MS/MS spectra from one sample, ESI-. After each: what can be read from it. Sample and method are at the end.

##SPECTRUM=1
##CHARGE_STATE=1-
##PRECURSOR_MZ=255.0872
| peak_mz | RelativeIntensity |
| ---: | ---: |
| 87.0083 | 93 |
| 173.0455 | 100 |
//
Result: Composition C12H15O6-; not identified further. Estimated probability 0.97. Retention 1705 s. CE 30.
Peaks:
  87.0083 C3H3O3- (C9H12O3 lost)
  173.0455 C7H9O5- (C5H6O lost)

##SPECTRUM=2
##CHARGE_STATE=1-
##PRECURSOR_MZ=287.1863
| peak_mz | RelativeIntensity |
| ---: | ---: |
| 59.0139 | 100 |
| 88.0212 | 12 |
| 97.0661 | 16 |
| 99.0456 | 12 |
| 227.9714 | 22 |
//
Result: Composition C15H27O5-; not identified further. Estimated probability 0.95. Retention 1706 s. CE 30.
Peaks:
  59.0139 C2H3O2-
  97.0661 C6H9O- (C9H18O4 lost)
  99.0456 C5H7O2- (C10H20O3 lost)

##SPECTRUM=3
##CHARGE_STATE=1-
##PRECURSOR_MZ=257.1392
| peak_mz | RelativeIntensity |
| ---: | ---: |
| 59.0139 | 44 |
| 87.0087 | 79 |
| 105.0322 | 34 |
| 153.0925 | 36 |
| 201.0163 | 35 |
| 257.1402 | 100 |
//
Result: Composition C13H21O5-; not identified further. Estimated probability 0.95. Retention 1708 s. CE 30.
Peaks:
  59.0139 C2H3O2- (C11H18O3 lost)
  87.0087 C3H3O3- (C10H18O2 lost)
  153.0925 C9H13O2- (C4H8O3 lost)
  257.1402 C13H21O5- precursor

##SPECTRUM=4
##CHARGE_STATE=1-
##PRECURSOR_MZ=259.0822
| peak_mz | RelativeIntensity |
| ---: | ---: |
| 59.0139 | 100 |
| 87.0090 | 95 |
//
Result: Composition C11H15O7-; not identified further. Estimated probability 0.99. Retention 1709 s. CE 30.
Peaks:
  59.0139 C2H3O2-
  87.0090 C3H3O3- (C8H12O4 lost)

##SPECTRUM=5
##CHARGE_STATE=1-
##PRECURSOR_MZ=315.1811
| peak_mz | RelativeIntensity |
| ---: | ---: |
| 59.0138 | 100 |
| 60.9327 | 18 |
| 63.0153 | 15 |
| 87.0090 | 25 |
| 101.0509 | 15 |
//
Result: Composition C16H27O6-; not identified further. Estimated probability 0.93. Retention 1709 s. CE 30.
Peaks:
  59.0138 C2H3O2-
  87.0090 C3H3O3-

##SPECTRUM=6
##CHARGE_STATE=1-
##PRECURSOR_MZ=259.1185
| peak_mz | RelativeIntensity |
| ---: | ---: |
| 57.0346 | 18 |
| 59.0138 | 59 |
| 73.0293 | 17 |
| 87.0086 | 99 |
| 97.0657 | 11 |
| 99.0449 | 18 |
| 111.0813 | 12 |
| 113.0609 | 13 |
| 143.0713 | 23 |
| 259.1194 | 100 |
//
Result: Composition C12H19O6-; not identified further. Estimated probability 0.99. Retention 1709 s. CE 30.
Peaks:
  57.0346 C3H5O-
  59.0138 C2H3O2-
  73.0293 C3H5O2- (C9H14O4 lost)
  87.0086 C3H3O3- (C9H16O3 lost)
  97.0657 C6H9O- (C6H10O5 lost)
  99.0449 C5H7O2- (C7H12O4 lost)
  111.0813 C7H11O- (C5H8O5 lost)
  113.0609 C6H9O2- (C6H10O4 lost)
  143.0713 C7H11O3- (C5H8O3 lost)
  259.1194 C12H19O6- precursor

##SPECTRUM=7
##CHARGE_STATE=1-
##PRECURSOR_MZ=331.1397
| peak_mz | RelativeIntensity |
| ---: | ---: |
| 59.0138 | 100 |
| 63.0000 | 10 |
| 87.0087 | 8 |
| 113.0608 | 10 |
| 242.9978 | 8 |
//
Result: Composition C15H23O8-; not identified further. Estimated probability 0.91. Retention 1709 s. CE 30.
Peaks:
  59.0138 C2H3O2-
  87.0087 C3H3O3-
  113.0608 C6H9O2-

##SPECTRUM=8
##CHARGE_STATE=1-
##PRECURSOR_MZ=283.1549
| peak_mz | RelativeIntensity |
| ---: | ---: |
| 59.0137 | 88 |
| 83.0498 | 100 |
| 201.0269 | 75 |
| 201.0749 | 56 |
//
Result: Composition C15H23O5-; not identified further. Estimated probability 0.93. Retention 1710 s. CE 30.
Peaks:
  59.0137 C2H3O2-
  83.0498 C5H7O-

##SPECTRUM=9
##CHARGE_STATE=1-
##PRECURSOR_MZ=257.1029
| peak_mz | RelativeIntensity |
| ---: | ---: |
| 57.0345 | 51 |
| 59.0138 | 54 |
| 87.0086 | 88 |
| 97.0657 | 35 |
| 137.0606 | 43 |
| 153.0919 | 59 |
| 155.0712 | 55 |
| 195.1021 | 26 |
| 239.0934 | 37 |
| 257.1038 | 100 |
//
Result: Composition C12H17O6-; not identified further. Estimated probability 0.99. Retention 1710 s. CE 30.
Peaks:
  57.0345 C3H5O-
  59.0138 C2H3O2- (C10H14O4 lost)
  87.0086 C3H3O3- (C9H14O3 lost)
  97.0657 C6H9O- (C6H8O5 lost)
  137.0606 C8H9O2- (C4H8O4 lost)
  153.0919 C9H13O2- (C3H4O4 lost)
  155.0712 C8H11O3- (C4H6O3 lost)
  195.1021 C11H15O3- (CH2O3 lost)
  239.0934 C12H15O5- (H2O lost)
  257.1038 C12H17O6- precursor

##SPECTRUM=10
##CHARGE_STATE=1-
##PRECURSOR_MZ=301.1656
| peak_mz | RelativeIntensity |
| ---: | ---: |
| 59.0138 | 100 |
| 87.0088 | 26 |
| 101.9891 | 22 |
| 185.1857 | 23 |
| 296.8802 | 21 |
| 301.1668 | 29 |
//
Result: Composition C15H25O6-; not identified further. Estimated probability 0.95. Retention 1711 s. CE 30.
Peaks:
  59.0138 C2H3O2-
  87.0088 C3H3O3-
  301.1668 C15H25O6- precursor

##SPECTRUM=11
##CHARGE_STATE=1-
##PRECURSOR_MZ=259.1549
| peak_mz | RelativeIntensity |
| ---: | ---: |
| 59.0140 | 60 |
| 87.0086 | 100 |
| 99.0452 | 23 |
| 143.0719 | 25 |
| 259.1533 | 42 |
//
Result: Composition C13H23O5-; not identified further. Estimated probability 1.00. Retention 1711 s. CE 30.
Peaks:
  59.0140 C2H3O2-
  87.0086 C3H3O3- (C10H20O2 lost)
  99.0452 C5H7O2- (C8H16O3 lost)
  143.0719 C7H11O3- (C6H12O2 lost)
  259.1533 C13H23O5- precursor

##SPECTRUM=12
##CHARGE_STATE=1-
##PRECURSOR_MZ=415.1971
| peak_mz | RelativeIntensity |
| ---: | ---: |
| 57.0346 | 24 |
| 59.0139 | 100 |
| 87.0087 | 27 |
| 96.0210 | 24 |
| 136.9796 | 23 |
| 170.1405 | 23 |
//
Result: Composition C20H31O9-; not identified further. Estimated probability 0.96. Retention 1711 s. CE 30.
Peaks:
  57.0346 C3H5O-
  59.0139 C2H3O2-
  87.0087 C3H3O3-
  96.0210 C5H4O2-•

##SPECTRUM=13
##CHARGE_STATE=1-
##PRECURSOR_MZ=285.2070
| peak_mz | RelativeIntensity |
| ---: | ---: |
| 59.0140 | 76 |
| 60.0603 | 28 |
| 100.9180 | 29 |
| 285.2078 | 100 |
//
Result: Composition C16H29O4-; not identified further. Estimated probability 0.94. Retention 1712 s. CE 30.
Peaks:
  59.0140 C2H3O2-
  285.2078 C16H29O4- precursor

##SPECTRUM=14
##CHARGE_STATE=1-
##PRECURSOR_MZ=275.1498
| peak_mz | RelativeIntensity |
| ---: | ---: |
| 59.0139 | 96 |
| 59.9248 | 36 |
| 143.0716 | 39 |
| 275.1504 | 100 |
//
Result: Composition C13H23O6-; not identified further. Estimated probability 0.95. Retention 1712 s. CE 30.
Peaks:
  59.0139 C2H3O2-
  143.0716 C7H11O3- (C6H12O3 lost)
  275.1504 C13H23O6- precursor

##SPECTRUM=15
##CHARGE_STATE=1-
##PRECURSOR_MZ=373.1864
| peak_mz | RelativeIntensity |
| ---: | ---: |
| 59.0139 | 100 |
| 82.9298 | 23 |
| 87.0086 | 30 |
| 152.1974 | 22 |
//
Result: Composition C18H29O8-; not identified further. Estimated probability 0.92. Retention 1713 s. CE 30.
Peaks:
  59.0139 C2H3O2-
  87.0086 C3H3O3-

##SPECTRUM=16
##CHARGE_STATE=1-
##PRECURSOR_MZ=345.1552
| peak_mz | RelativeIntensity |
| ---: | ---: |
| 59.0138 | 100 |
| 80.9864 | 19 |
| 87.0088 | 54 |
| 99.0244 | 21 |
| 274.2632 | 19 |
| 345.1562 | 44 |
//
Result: Tentative composition C16H25O8-. Estimated probability 0.74. Retention 1713 s. CE 30.
Peaks:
  59.0138 C2H3O2-
  87.0088 C3H3O3-
  345.1562 C16H25O8- precursor

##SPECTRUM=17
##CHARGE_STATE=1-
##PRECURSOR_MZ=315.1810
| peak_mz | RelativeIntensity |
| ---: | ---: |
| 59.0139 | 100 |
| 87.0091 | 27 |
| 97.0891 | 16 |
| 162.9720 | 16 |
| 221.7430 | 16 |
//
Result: Composition C16H27O6-; not identified further. Estimated probability 0.94. Retention 1715 s. CE 30.
Peaks:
  59.0139 C2H3O2-
  87.0091 C3H3O3-

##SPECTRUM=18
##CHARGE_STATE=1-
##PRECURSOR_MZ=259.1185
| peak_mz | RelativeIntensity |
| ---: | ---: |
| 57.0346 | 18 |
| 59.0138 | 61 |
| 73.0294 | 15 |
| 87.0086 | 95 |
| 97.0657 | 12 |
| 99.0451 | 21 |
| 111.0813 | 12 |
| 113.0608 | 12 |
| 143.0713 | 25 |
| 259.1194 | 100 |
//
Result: Composition C12H19O6-; not identified further. Estimated probability 0.99. Retention 1715 s. CE 30.
Peaks:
  57.0346 C3H5O-
  59.0138 C2H3O2-
  73.0294 C3H5O2- (C9H14O4 lost)
  87.0086 C3H3O3- (C9H16O3 lost)
  97.0657 C6H9O- (C6H10O5 lost)
  99.0451 C5H7O2- (C7H12O4 lost)
  111.0813 C7H11O- (C5H8O5 lost)
  113.0608 C6H9O2- (C6H10O4 lost)
  143.0713 C7H11O3- (C5H8O3 lost)
  259.1194 C12H19O6- precursor

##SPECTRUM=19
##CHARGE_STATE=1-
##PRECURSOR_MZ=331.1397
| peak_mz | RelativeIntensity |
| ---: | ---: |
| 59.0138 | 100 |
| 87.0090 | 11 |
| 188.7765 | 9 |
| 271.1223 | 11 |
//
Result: Composition C15H23O8-; not identified further. Estimated probability 0.99. Retention 1715 s. CE 30.
Peaks:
  59.0138 C2H3O2-
  87.0090 C3H3O3-

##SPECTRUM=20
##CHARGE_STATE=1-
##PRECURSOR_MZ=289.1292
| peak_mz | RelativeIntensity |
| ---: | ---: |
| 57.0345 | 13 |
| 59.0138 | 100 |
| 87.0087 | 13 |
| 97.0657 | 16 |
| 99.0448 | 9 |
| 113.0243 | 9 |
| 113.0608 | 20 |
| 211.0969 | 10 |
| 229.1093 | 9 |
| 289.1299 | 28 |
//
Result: Composition C13H21O7-; not identified further. Estimated probability 0.95. Retention 1716 s. CE 30.
Peaks:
  57.0345 C3H5O-
  59.0138 C2H3O2-
  87.0087 C3H3O3-
  97.0657 C6H9O- (C7H12O6 lost)
  99.0448 C5H7O2- (C8H14O5 lost)
  113.0243 C5H5O3- (C8H16O4 lost)
  113.0608 C6H9O2- (C7H12O5 lost)
  211.0969 C11H15O4- (C2H6O3 lost)
  289.1299 C13H21O7- precursor

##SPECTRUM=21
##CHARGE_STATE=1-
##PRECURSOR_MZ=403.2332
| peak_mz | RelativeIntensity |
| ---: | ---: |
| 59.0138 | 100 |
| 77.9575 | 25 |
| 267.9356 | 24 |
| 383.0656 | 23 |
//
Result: Composition C20H35O8-; not identified further. Estimated probability 0.93. Retention 1716 s. CE 30.
Peaks:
  59.0138 C2H3O2-

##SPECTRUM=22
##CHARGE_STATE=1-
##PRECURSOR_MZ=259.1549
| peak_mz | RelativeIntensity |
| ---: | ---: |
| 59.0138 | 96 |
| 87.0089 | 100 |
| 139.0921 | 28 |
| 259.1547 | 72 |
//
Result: Composition C13H23O5-; not identified further. Estimated probability 0.98. Retention 1717 s. CE 30.
Peaks:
  59.0138 C2H3O2-
  87.0089 C3H3O3- (C10H20O2 lost)
  259.1547 C13H23O5- precursor

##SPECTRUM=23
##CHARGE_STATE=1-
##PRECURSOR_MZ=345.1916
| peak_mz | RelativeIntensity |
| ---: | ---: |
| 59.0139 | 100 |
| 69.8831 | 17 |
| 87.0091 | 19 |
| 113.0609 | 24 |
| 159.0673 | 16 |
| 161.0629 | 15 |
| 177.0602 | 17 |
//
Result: Composition C17H29O7-; not identified further. Estimated probability 0.97. Retention 1718 s. CE 30.
Peaks:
  59.0139 C2H3O2-
  87.0091 C3H3O3-
  113.0609 C6H9O2-

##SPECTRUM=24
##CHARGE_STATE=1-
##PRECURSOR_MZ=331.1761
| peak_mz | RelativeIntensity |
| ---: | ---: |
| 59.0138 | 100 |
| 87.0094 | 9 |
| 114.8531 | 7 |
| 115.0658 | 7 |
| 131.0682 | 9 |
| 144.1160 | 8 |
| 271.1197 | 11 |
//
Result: Composition C16H27O7-; not identified further. Estimated probability 0.98. Retention 1718 s. CE 30.
Peaks:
  59.0138 C2H3O2-
  87.0094 C3H3O3-

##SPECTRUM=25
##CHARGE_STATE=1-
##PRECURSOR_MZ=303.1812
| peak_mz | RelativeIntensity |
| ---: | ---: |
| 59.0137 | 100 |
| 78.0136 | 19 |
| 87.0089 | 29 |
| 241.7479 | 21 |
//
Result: Composition C15H27O6-; not identified further. Estimated probability 0.92. Retention 1719 s. CE 30.
Peaks:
  59.0137 C2H3O2-
  87.0089 C3H3O3-

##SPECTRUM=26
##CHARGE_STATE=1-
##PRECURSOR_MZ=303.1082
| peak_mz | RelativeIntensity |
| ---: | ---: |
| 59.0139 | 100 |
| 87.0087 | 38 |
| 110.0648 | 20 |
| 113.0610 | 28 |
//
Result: Composition C13H19O8-; not identified further. Estimated probability 0.93. Retention 1720 s. CE 30.
Peaks:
  59.0139 C2H3O2-
  87.0087 C3H3O3-
  113.0610 C6H9O2- (C7H10O6 lost)

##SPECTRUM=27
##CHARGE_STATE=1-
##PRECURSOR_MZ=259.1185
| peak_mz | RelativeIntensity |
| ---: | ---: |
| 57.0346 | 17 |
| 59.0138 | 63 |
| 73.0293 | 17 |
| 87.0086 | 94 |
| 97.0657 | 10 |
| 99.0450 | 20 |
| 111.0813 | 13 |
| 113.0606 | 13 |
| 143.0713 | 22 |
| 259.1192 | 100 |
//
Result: Composition C12H19O6-; not identified further. Estimated probability 1.00. Retention 1721 s. CE 30.
Peaks:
  57.0346 C3H5O-
  59.0138 C2H3O2-
  73.0293 C3H5O2- (C9H14O4 lost)
  87.0086 C3H3O3- (C9H16O3 lost)
  97.0657 C6H9O- (C6H10O5 lost)
  99.0450 C5H7O2- (C7H12O4 lost)
  111.0813 C7H11O- (C5H8O5 lost)
  113.0606 C6H9O2- (C6H10O4 lost)
  143.0713 C7H11O3- (C5H8O3 lost)
  259.1192 C12H19O6- precursor

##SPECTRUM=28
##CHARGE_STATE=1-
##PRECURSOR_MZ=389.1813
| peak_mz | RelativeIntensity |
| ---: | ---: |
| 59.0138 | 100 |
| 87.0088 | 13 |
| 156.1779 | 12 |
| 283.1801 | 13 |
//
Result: Composition C18H29O9-; not identified further. Estimated probability 0.91. Retention 1721 s. CE 30.
Peaks:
  59.0138 C2H3O2-
  87.0088 C3H3O3-

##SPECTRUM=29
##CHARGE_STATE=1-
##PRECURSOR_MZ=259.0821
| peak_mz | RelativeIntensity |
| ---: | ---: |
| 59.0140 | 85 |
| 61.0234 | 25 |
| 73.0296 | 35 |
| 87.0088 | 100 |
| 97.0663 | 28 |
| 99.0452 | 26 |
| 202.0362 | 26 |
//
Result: Composition C11H15O7-; not identified further. Estimated probability 0.99. Retention 1722 s. CE 30.
Peaks:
  59.0140 C2H3O2-
  73.0296 C3H5O2- (C8H10O5 lost)
  87.0088 C3H3O3- (C8H12O4 lost)
  97.0663 C6H9O- (C5H6O6 lost)
  99.0452 C5H7O2- (C6H8O5 lost)

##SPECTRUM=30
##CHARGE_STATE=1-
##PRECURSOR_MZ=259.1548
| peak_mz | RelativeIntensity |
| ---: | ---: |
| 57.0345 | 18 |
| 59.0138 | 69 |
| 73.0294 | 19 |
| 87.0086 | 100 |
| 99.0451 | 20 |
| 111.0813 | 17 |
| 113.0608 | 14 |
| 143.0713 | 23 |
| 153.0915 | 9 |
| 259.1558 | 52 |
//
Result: Composition C13H23O5-; not identified further. Estimated probability 0.94. Retention 1723 s. CE 30.
Peaks:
  57.0345 C3H5O-
  59.0138 C2H3O2-
  73.0294 C3H5O2- (C10H18O3 lost)
  87.0086 C3H3O3- (C10H20O2 lost)
  99.0451 C5H7O2- (C8H16O3 lost)
  111.0813 C7H11O- (C6H12O4 lost)
  113.0608 C6H9O2- (C7H14O3 lost)
  143.0713 C7H11O3- (C6H12O2 lost)
  153.0915 C9H13O2- (C4H10O3 lost)
  259.1558 C13H23O5- precursor

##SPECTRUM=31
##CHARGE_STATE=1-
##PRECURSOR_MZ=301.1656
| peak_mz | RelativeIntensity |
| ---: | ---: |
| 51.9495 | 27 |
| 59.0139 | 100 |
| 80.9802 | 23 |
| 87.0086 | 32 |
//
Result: Composition C15H25O6-; not identified further. Estimated probability 0.95. Retention 1724 s. CE 30.
Peaks:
  59.0139 C2H3O2-
  87.0086 C3H3O3-

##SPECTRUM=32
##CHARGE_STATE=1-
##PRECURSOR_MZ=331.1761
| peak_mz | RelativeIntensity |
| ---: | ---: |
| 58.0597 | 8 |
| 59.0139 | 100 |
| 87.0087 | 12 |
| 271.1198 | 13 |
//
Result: Composition C16H27O7-; not identified further. Estimated probability 0.98. Retention 1724 s. CE 30.
Peaks:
  59.0139 C2H3O2-
  87.0087 C3H3O3-

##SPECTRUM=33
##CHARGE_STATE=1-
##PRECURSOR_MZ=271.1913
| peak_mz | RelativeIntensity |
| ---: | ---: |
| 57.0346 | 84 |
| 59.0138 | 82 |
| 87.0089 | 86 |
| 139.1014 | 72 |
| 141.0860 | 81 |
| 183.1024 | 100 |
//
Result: Composition C15H27O4-; not identified further. Estimated probability 0.97. Retention 1725 s. CE 30.
Peaks:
  57.0346 C3H5O-
  59.0138 C2H3O2-
  87.0089 C3H3O3- (C12H24O lost)
  183.1024 C10H15O3- (C5H12O lost)

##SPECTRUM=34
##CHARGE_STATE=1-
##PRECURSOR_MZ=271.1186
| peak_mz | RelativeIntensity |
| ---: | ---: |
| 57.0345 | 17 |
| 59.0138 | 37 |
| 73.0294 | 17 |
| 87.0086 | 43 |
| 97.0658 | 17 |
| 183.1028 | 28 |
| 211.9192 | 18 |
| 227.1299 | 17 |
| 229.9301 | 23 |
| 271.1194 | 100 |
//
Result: Composition C13H19O6-; not identified further. Estimated probability 0.98. Retention 1725 s. CE 30.
Peaks:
  57.0345 C3H5O-
  59.0138 C2H3O2-
  73.0294 C3H5O2- (C10H14O4 lost)
  87.0086 C3H3O3- (C10H16O3 lost)
  97.0658 C6H9O- (C7H10O5 lost)
  183.1028 C10H15O3- (C3H4O3 lost)
  271.1194 C13H19O6- precursor

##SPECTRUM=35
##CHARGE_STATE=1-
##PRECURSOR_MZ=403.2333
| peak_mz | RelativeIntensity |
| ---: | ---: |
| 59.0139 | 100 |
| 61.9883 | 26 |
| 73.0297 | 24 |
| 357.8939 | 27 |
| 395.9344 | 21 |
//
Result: Composition C20H35O8-; not identified further. Estimated probability 0.92. Retention 1726 s. CE 30.
Peaks:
  59.0139 C2H3O2-
  73.0297 C3H5O2-

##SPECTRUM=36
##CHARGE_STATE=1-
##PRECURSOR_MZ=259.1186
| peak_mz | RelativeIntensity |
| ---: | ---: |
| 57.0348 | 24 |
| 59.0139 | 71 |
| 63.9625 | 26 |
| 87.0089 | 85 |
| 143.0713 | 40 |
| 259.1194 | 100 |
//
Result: Composition C12H19O6-; not identified further. Estimated probability 0.96. Retention 1726 s. CE 30.
Peaks:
  57.0348 C3H5O-
  59.0139 C2H3O2-
  87.0089 C3H3O3- (C9H16O3 lost)
  143.0713 C7H11O3- (C5H8O3 lost)
  259.1194 C12H19O6- precursor

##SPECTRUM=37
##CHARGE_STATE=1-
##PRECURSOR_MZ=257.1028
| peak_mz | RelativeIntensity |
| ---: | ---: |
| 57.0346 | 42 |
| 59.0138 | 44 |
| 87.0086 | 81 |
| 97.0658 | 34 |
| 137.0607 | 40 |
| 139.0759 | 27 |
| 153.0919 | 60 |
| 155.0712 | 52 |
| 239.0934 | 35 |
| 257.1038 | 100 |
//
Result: Composition C12H17O6-; not identified further. Estimated probability 0.99. Retention 1727 s. CE 30.
Peaks:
  57.0346 C3H5O-
  59.0138 C2H3O2- (C10H14O4 lost)
  87.0086 C3H3O3- (C9H14O3 lost)
  97.0658 C6H9O- (C6H8O5 lost)
  137.0607 C8H9O2- (C4H8O4 lost)
  139.0759 C8H11O2- (C4H6O4 lost)
  153.0919 C9H13O2- (C3H4O4 lost)
  155.0712 C8H11O3- (C4H6O3 lost)
  239.0934 C12H15O5- (H2O lost)
  257.1038 C12H17O6- precursor

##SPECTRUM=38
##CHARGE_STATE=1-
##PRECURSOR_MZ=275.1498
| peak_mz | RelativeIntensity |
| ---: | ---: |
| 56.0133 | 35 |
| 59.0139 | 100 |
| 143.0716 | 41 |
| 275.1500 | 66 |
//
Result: Composition C13H23O6-; not identified further. Estimated probability 0.90. Retention 1727 s. CE 30.
Peaks:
  59.0139 C2H3O2-
  143.0716 C7H11O3- (C6H12O3 lost)
  275.1500 C13H23O6- precursor

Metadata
Organism or sample type: Caenorhabditis elegans
Instrument: Thermo Orbitrap ID-X Tribrid
Sample: material: whole worms (day 1 adults); medium: NGM plates with OP50, 51 mM NaCl; genotype: osm-8(dr170) mutant; method: negative mode lipidomics, C18; time: day 1 adult; sample source: C.Elegans tissue
Data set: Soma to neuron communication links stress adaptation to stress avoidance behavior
